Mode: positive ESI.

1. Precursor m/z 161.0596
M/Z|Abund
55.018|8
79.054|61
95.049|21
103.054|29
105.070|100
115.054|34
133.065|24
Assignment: Composition C10H9O2+; not identified further. Confidence 1.00. RT 532 s.
Peak assignments: 133.065: C9H9O+ | 115.054: C9H7+ | 105.070: C8H9+ | 103.054: C8H7+ | 95.049: C6H7O+ | 79.054: C6H7+ | 55.018: C3H3O+

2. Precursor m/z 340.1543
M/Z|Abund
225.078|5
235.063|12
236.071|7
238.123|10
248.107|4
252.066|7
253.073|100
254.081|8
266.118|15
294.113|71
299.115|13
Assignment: Composition C20H22NO4+; not identified further. Confidence 1.00. RT 535 s.
Peak assignments: 299.115: C17H17NO4+• | 294.113: C18H16NO3+ | 266.118: C17H16NO2+ | 254.081: C15H12NO3+ | 253.073: C15H11NO3+• | 252.066: C15H10NO3+ | 248.107: C17H14NO+ | 238.123: C16H16NO+ | 236.071: C15H10NO2+ | 235.063: C15H9NO2+•

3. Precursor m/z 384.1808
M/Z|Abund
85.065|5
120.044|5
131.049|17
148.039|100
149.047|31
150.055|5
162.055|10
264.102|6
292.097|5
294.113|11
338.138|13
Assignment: Composition C22H26NO5+; not identified further. Confidence 0.97. RT 534 s.
Peak assignments: 338.138: C20H20NO4+ | 294.113: C18H16NO3+ | 264.102: C17H14NO2+ | 162.055: C9H8NO2+ | 150.055: C8H8NO2+ | 149.047: C8H7NO2+• | 148.039: C8H6NO2+ | 131.049: C9H7O+ | 120.044: C7H6NO+ | 85.065: C5H9O+

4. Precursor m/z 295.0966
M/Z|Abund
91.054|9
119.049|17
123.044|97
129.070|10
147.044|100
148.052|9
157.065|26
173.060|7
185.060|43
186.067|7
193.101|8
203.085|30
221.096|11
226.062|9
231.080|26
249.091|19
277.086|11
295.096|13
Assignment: Composition C18H15O4+; not identified further. Confidence 1.00. RT 532 s.
Peak assignments: 295.096: C18H15O4+ precursor | 277.086: C18H13O3+ | 249.091: C17H13O2+ | 231.080: C17H11O+ | 221.096: C16H13O+ | 203.085: C16H11+ | 193.101: C15H13+ | 185.060: C12H9O2+ | 173.060: C11H9O2+ | 157.065: C11H9O+ | 147.044: C9H7O2+ | 129.070: C10H9+ | 123.044: C7H7O2+ | 119.049: C8H7O+ | 91.054: C7H7+

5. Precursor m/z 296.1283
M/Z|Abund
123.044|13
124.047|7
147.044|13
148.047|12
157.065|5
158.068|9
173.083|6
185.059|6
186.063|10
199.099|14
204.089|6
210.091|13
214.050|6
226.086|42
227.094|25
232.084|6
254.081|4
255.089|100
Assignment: Ion C18H18NO3+, likely [M+H]+ of C18H17NO3; structure open. Confidence 0.91. RT 533 s.
Peak assignments: 255.089: C15H13NO3+• | 254.081: C15H12NO3+ | 227.094: C14H13NO2+• | 226.086: C14H12NO2+ | 214.050: C12H8NO3+ | 210.091: C14H12NO+ | 199.099: C13H13NO+• | 185.059: C12H9O2+ | 157.065: C11H9O+ | 147.044: C9H7O2+ | 123.044: C7H7O2+

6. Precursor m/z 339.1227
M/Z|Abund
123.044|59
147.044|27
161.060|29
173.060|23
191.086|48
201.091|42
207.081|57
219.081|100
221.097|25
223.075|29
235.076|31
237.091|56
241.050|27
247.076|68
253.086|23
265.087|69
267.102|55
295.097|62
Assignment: Composition C20H19O5+; not identified further. Confidence 0.91. RT 531 s.
Peak assignments: 247.076: C17H11O2+ | 241.050: C14H9O4+ | 237.091: C16H13O2+ | 235.076: C16H11O2+ | 223.075: C15H11O2+ | 219.081: C16H11O+ | 207.081: C15H11O+ | 201.091: C13H13O2+ | 191.086: C15H11+ | 173.060: C11H9O2+ | 161.060: C10H9O2+ | 147.044: C9H7O2+ | 123.044: C7H7O2+

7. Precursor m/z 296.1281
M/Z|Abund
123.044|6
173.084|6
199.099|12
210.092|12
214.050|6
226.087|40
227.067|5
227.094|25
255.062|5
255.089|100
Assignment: Ion C18H18NO3+, likely [M+H]+ of C18H17NO3; structure open. Confidence 0.95. RT 537 s.
Peak assignments: 255.089: C15H13NO3+• | 227.094: C14H13NO2+• | 226.087: C14H12NO2+ | 214.050: C12H8NO3+ | 210.092: C14H12NO+ | 199.099: C13H13NO+• | 123.044: C7H7O2+

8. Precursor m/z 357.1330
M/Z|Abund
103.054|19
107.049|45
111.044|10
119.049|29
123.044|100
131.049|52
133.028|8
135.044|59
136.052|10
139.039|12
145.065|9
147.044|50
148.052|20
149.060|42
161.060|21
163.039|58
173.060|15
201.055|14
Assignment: Composition C20H21O6+; not identified further. Confidence 0.99. RT 529 s.
Peak assignments: 201.055: C12H9O3+ | 173.060: C11H9O2+ | 163.039: C9H7O3+ | 161.060: C10H9O2+ | 149.060: C9H9O2+ | 148.052: C9H8O2+• | 147.044: C9H7O2+ | 145.065: C10H9O+ | 139.039: C7H7O3+ | 136.052: C8H8O2+• | 135.044: C8H7O2+ | 133.028: C8H5O2+ | 131.049: C9H7O+ | 123.044: C7H7O2+ | 119.049: C8H7O+ | 111.044: C6H7O2+ | 107.049: C7H7O+ | 103.054: C8H7+

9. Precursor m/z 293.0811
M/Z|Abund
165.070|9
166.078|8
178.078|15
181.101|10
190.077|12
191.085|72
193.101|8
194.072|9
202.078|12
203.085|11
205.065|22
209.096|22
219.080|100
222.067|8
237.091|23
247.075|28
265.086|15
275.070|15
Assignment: Composition C18H13O4+; not identified further. Confidence 1.00. RT 537 s.
Peak assignments: 275.070: C18H11O3+ | 265.086: C17H13O3+ | 247.075: C17H11O2+ | 237.091: C16H13O2+ | 219.080: C16H11O+ | 209.096: C15H13O+ | 205.065: C15H9O+ | 203.085: C16H11+ | 202.078: C16H10+• | 193.101: C15H13+ | 191.085: C15H11+ | 190.077: C15H10+• | 178.078: C14H10+• | 165.070: C13H9+

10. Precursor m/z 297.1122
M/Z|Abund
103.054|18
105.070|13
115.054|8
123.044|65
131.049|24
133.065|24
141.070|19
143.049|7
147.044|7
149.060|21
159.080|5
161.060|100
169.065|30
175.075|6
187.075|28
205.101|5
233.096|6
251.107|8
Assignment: Composition C18H17O4+; not identified further. Confidence 1.00. RT 532 s.
Peak assignments: 251.107: C17H15O2+ | 233.096: C17H13O+ | 205.101: C16H13+ | 187.075: C12H11O2+ | 175.075: C11H11O2+ | 169.065: C12H9O+ | 161.060: C10H9O2+ | 159.080: C11H11O+ | 149.060: C9H9O2+ | 147.044: C9H7O2+ | 143.049: C10H7O+ | 141.070: C11H9+ | 133.065: C9H9O+ | 131.049: C9H7O+ | 123.044: C7H7O2+ | 115.054: C9H7+ | 105.070: C8H9+ | 103.054: C8H7+

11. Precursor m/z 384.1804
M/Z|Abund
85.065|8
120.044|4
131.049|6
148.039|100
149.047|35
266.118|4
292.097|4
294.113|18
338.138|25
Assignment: Ion C22H26NO5+, likely [M+H]+ of C22H25NO5; structure open. Confidence 0.95. RT 538 s.
Peak assignments: 338.138: C20H20NO4+ | 294.113: C18H16NO3+ | 266.118: C17H16NO2+ | 149.047: C8H7NO2+• | 148.039: C8H6NO2+ | 131.049: C9H7O+ | 120.044: C7H6NO+ | 85.065: C5H9O+

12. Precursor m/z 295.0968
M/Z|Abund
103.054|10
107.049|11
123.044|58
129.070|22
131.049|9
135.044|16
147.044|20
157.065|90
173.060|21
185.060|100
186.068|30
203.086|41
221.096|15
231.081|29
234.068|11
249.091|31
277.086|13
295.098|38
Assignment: Composition C18H15O4+; not identified further. Confidence 1.00. RT 527 s.
Peak assignments: 295.098: C18H15O4+ precursor | 249.091: C17H13O2+ | 234.068: C16H10O2+• | 231.081: C17H11O+ | 221.096: C16H13O+ | 203.086: C16H11+ | 186.068: C12H10O2+• | 185.060: C12H9O2+ | 173.060: C11H9O2+ | 157.065: C11H9O+ | 147.044: C9H7O2+ | 135.044: C8H7O2+ | 131.049: C9H7O+ | 129.070: C10H9+ | 123.044: C7H7O2+ | 107.049: C7H7O+ | 103.054: C8H7+

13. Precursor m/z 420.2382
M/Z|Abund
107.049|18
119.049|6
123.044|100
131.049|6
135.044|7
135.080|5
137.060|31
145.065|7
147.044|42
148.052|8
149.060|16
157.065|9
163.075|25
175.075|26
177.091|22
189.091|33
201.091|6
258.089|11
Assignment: Ion C23H34NO6+, likely [M+NH4]+ of C23H30O6; structure open. Confidence 0.91. RT 526 s.
Peak assignments: 258.089: C15H14O4+• | 201.091: C13H13O2+ | 189.091: C12H13O2+ | 177.091: C11H13O2+ | 175.075: C11H11O2+ | 163.075: C10H11O2+ | 157.065: C11H9O+ | 149.060: C9H9O2+ | 147.044: C9H7O2+ | 145.065: C10H9O+ | 137.060: C8H9O2+ | 135.080: C9H11O+ | 135.044: C8H7O2+ | 131.049: C9H7O+ | 123.044: C7H7O2+ | 119.049: C8H7O+ | 107.049: C7H7O+

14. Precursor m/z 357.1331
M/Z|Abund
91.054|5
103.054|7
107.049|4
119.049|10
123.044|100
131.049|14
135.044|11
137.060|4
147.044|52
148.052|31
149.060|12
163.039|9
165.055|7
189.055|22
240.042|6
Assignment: Composition C20H21O6+; not identified further. Confidence 0.99. RT 537 s.
Peak assignments: 189.055: C11H9O3+ | 165.055: C9H9O3+ | 163.039: C9H7O3+ | 149.060: C9H9O2+ | 148.052: C9H8O2+• | 147.044: C9H7O2+ | 137.060: C8H9O2+ | 135.044: C8H7O2+ | 131.049: C9H7O+ | 123.044: C7H7O2+ | 119.049: C8H7O+ | 107.049: C7H7O+ | 103.054: C8H7+ | 91.054: C7H7+

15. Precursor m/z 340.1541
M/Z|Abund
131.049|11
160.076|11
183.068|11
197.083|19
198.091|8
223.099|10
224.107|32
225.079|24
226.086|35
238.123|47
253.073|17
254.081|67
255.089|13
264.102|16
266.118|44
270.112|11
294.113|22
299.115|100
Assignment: Composition C20H22NO4+; not identified further. Confidence 0.97. RT 543 s.
Peak assignments: 299.115: C17H17NO4+• | 294.113: C18H16NO3+ | 270.112: C16H16NO3+ | 266.118: C17H16NO2+ | 264.102: C17H14NO2+ | 255.089: C15H13NO3+• | 254.081: C15H12NO3+ | 253.073: C15H11NO3+• | 238.123: C16H16NO+ | 226.086: C14H12NO2+ | 225.079: C14H11NO2+• | 224.107: C15H14NO+ | 198.091: C13H12NO+ | 197.083: C13H11NO+• | 183.068: C12H9NO+• | 160.076: C10H10NO+ | 131.049: C9H7O+

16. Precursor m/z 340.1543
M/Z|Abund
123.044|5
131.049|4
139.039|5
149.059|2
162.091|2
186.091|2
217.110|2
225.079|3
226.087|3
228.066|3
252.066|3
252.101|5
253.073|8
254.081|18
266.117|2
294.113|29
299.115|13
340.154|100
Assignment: Ion C20H22NO4+, likely [M+H]+ of C20H21NO4; structure open. Confidence 0.90. RT 528 s.
Peak assignments: 340.154: C20H22NO4+ precursor | 299.115: C17H17NO4+• | 294.113: C18H16NO3+ | 266.117: C17H16NO2+ | 254.081: C15H12NO3+ | 253.073: C15H11NO3+• | 252.101: C16H14NO2+ | 226.087: C14H12NO2+ | 225.079: C14H11NO2+• | 186.091: C12H12NO+ | 162.091: C10H12NO+ | 149.059: C9H9O2+ | 139.039: C7H7O3+ | 131.049: C9H7O+ | 123.044: C7H7O2+

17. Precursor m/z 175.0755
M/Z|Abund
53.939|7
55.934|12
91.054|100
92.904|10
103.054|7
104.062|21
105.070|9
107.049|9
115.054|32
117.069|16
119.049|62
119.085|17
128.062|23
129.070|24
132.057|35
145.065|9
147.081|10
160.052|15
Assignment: Composition C11H11O2+; not identified further. Confidence 1.00. RT 542 s.
Peak assignments: 160.052: C10H8O2+• | 147.081: C10H11O+ | 145.065: C10H9O+ | 132.057: C9H8O+• | 129.070: C10H9+ | 128.062: C10H8+• | 119.085: C9H11+ | 119.049: C8H7O+ | 117.069: C9H9+ | 115.054: C9H7+ | 107.049: C7H7O+ | 105.070: C8H9+ | 104.062: C8H8+• | 103.054: C8H7+ | 91.054: C7H7+

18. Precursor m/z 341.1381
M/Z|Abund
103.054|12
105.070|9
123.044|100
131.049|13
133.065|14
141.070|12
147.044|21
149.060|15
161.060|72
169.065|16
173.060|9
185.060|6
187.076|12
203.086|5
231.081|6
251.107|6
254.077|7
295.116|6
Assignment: Composition C20H21O5+; not identified further. Confidence 0.93. RT 532 s.
Peak assignments: 231.081: C17H11O+ | 203.086: C16H11+ | 187.076: C12H11O2+ | 185.060: C12H9O2+ | 173.060: C11H9O2+ | 169.065: C12H9O+ | 161.060: C10H9O2+ | 149.060: C9H9O2+ | 147.044: C9H7O2+ | 141.070: C11H9+ | 133.065: C9H9O+ | 131.049: C9H7O+ | 123.044: C7H7O2+ | 105.070: C8H9+ | 103.054: C8H7+

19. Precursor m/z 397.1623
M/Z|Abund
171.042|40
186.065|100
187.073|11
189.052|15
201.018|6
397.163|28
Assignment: Ion C21H26NaO6+, likely [M+Na]+ of C21H26O6; structure open. Confidence 0.98. RT 541 s.
Peak assignments: 397.163: C21H26NaO6+ precursor | 189.052: C9H10NaO3+ | 187.073: C10H12NaO2+ | 186.065: C10H11NaO2+• | 171.042: C9H8NaO2+
Structure candidates for C21H26O6 [M+Na]+, most likely first: CC=Cc1ccc(OC(C)C(O)c2cc(O)c(OC)c(OC)c2)c(OC)c1, p=0.10 | CC=Cc1ccc(OC(C)C(O)c2cc(OC)c(O)c(OC)c2)c(OC)c1, p=0.06 | none of these, p=0.84

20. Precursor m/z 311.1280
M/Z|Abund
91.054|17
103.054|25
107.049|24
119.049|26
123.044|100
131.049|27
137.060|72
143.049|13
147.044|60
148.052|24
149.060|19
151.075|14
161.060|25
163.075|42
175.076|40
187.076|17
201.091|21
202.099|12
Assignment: Composition C19H19O4+; not identified further. Confidence 1.00. RT 531 s.
Peak assignments: 202.099: C13H14O2+• | 201.091: C13H13O2+ | 187.076: C12H11O2+ | 175.076: C11H11O2+ | 163.075: C10H11O2+ | 161.060: C10H9O2+ | 151.075: C9H11O2+ | 149.060: C9H9O2+ | 148.052: C9H8O2+• | 147.044: C9H7O2+ | 143.049: C10H7O+ | 137.060: C8H9O2+ | 131.049: C9H7O+ | 123.044: C7H7O2+ | 119.049: C8H7O+ | 107.049: C7H7O+ | 103.054: C8H7+ | 91.054: C7H7+

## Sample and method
Organism: Piper
MS platform: Orbitrap ID-X
Preparation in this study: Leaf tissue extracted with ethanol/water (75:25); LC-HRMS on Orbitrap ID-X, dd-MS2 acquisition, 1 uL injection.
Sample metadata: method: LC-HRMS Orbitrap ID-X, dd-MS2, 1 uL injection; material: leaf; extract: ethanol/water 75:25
Project: Piper Plants LC-HRMS Screening
Keywords: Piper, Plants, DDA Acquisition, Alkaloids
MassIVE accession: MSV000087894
